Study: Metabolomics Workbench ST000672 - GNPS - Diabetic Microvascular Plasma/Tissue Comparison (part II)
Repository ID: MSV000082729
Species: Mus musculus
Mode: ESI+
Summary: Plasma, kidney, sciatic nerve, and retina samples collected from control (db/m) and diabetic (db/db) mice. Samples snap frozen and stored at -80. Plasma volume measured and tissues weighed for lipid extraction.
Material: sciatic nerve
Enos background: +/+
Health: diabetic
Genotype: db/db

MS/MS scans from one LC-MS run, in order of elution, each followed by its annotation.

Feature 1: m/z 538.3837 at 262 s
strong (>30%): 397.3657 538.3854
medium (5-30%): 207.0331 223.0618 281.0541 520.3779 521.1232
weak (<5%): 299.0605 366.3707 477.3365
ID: lysophosphatidylethanolamine; LPE 22:0; C27H56NO7P; [M+H]+.
Peaks:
m/z 397.3657 C25H49O3+
m/z 477.3365 C25H50O6P+
m/z 520.3779 C27H55NO6P+
m/z 538.3854 precursor

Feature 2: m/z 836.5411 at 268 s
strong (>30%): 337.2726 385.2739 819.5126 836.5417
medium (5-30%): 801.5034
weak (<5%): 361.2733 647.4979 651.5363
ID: C46H79NO10P+; most likely C46H75O10P as [M+NH4]+. No structure assigned. Likely class: Glycerophospholipids.
Peaks:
m/z 337.2726 C21H37O3+
m/z 801.5034 C46H74O9P+
m/z 819.5126 C46H76O10P+
m/z 836.5417 precursor

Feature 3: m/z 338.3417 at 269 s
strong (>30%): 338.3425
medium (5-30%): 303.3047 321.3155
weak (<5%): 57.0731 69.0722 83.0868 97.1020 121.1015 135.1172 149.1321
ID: Ion formula C22H44NO+; adduct and structure open. Likely class: Fatty Acyls.
Peaks:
m/z 83.0868 C6H11+
m/z 97.1020 C7H13+
m/z 121.1015 C9H13+
m/z 135.1172 C10H15+
m/z 149.1321 C11H17+
m/z 303.3047 C22H39+
m/z 321.3155 C22H41O+
m/z 338.3425 precursor

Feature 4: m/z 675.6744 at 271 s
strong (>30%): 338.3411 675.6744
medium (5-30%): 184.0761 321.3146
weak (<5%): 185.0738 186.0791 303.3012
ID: Ion formula C44H87N2O2+; adduct and structure open. Likely class: Fatty Acyls.
Peaks:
m/z 303.3012 C17H39N2O2+
m/z 321.3146 C22H41O+
m/z 338.3411 C22H44NO+
m/z 675.6744 precursor

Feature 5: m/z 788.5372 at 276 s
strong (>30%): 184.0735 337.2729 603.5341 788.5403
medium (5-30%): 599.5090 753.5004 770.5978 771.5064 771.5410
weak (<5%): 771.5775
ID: PS 36:2, C42H78NO10P, [M+H]+; phosphatidylserine by its class-specific fragments.
Peaks:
m/z 337.2729 C21H37O3+
m/z 603.5341 C39H71O4+
m/z 788.5403 precursor

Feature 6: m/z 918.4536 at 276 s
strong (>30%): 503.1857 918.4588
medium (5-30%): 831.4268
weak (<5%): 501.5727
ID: No confident match or formula.

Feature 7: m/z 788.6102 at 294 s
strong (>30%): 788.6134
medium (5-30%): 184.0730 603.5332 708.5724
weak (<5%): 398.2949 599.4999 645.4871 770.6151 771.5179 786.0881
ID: PC 36:1, C44H86NO8P, [M+H]+; phosphatidylcholine by its class-specific fragments.
Peaks:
m/z 184.0730 C5H15NO4P+
m/z 603.5332 C39H71O4+
m/z 645.4871 C36H70O7P+
m/z 708.5724 C42H79NO5P+
m/z 788.6134 precursor

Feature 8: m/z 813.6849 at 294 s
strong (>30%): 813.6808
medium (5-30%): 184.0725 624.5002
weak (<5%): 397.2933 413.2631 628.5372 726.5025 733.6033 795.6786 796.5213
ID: [M+H]+ of SM 42:2;O2, C47H93N2O6P (rule-based lipid annotation). Sum composition; the individual chains are not resolved.
Peaks:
m/z 184.0725 C5H15NO4P+
m/z 624.5002 C36H69N2O4P+•
m/z 733.6033 C44H82N2O4P+
m/z 795.6786 C47H92N2O5P+
m/z 813.6808 precursor

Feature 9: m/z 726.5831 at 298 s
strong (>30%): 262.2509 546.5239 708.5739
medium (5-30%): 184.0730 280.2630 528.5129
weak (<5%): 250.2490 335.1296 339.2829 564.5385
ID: C42H80NO8+; most likely C42H79NO8 as [M+H]+. No structure assigned.
Peaks:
m/z 184.0730 C9H12O4+•
m/z 280.2630 C18H34NO+
m/z 528.5129 C36H66NO+
m/z 546.5239 C36H68NO2+
m/z 564.5385 C36H70NO3+
m/z 708.5739 C42H78NO7+

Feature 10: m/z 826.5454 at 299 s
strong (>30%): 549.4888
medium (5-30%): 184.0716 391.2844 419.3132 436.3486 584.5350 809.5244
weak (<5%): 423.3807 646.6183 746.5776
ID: phosphatidylinositol; PI 32:1; C41H77O13P; [M+NH4]+.
Peaks:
m/z 391.2844 C24H39O4+
m/z 549.4888 C35H65O4+
m/z 746.5776 C41H80NO10+
m/z 809.5244 C41H78O13P+

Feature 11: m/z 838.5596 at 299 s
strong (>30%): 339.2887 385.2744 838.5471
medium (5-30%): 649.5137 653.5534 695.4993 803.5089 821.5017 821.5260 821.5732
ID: Ion formula probably C46H81NO10P+.
Peaks:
m/z 339.2887 C21H39O3+
m/z 695.4993 C40H72O7P+

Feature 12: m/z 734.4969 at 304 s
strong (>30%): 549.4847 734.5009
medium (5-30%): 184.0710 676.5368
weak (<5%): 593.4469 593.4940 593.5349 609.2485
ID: phosphatidylserine; PS 32:1; C38H72NO10P; [M+H]+.
Peaks:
m/z 549.4847 C35H65O4+
m/z 734.5009 precursor

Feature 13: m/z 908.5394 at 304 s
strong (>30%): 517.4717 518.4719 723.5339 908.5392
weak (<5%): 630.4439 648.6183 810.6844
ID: [M+H]+ of PS 46:12, C52H78NO10P (rule-based lipid annotation).

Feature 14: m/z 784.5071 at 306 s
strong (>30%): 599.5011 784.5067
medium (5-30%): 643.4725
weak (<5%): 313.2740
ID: [M+H]+ of PS 36:4, C42H74NO10P (rule-based lipid annotation).
Peaks:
m/z 599.5011 C39H67O4+
m/z 643.4725 C36H68O7P+
m/z 784.5067 precursor

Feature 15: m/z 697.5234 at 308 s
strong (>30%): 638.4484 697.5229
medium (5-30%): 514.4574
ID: [M+Na]+ of SM 32:1;O2, C37H75N2O6P.
Peaks:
m/z 638.4484 C34H66NNaO6P+
m/z 697.5229 precursor

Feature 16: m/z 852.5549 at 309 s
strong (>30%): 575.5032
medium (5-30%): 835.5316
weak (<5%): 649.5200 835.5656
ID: C43H83NO13P+; most likely C43H79O13P as [M+NH4]+. No structure assigned. Likely class: Glycerophospholipids.
Peaks:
m/z 575.5032 C37H67O4+
m/z 835.5316 C43H80O13P+

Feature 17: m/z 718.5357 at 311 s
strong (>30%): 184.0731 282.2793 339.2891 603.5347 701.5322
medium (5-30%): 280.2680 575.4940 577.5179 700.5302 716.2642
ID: Ion formula C39H77NO8P+; adduct and structure open. Likely class: Glycerophospholipids.
Peaks:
m/z 184.0731 C5H15NO4P+
m/z 282.2793 C18H36NO+
m/z 339.2891 C21H39O3+
m/z 577.5179 C37H69O4+
m/z 700.5302 C39H75NO7P+

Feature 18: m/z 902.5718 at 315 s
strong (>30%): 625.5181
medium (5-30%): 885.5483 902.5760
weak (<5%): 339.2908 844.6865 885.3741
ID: Level 3: PI 38:5 | C47H81O13P | [M+NH4]+.
Peaks:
m/z 339.2908 C21H39O3+
m/z 885.5483 C47H82O13P+
m/z 902.5760 precursor

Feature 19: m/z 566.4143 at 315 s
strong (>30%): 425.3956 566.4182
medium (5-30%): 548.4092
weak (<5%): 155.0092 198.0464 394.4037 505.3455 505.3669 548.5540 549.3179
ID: Fragments are those of a lysophosphatidylethanolamine. Mass fits LPE 24:0, C29H60NO7P, as [M+H]+.
Peaks:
m/z 394.4037 C26H52NO+
m/z 505.3669 C27H54O6P+
m/z 548.4092 C29H59NO6P+
m/z 566.4182 precursor

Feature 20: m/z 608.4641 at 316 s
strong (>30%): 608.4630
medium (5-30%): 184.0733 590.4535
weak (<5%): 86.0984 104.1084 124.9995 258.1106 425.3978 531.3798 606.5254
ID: Fragments are those of a lysophosphatidylcholine. Mass fits LPC 24:0, C32H66NO7P, as [M+H]+. The spectrum gives chain length, not branching or attachment site.
Peaks:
m/z 124.9995 C2H6O4P+
m/z 184.0733 C5H15NO4P+
m/z 258.1106 C8H21NO6P+
m/z 425.3978 C27H53O3+
m/z 531.3798 C29H56O6P+
m/z 590.4535 C32H65NO6P+
m/z 608.4630 precursor
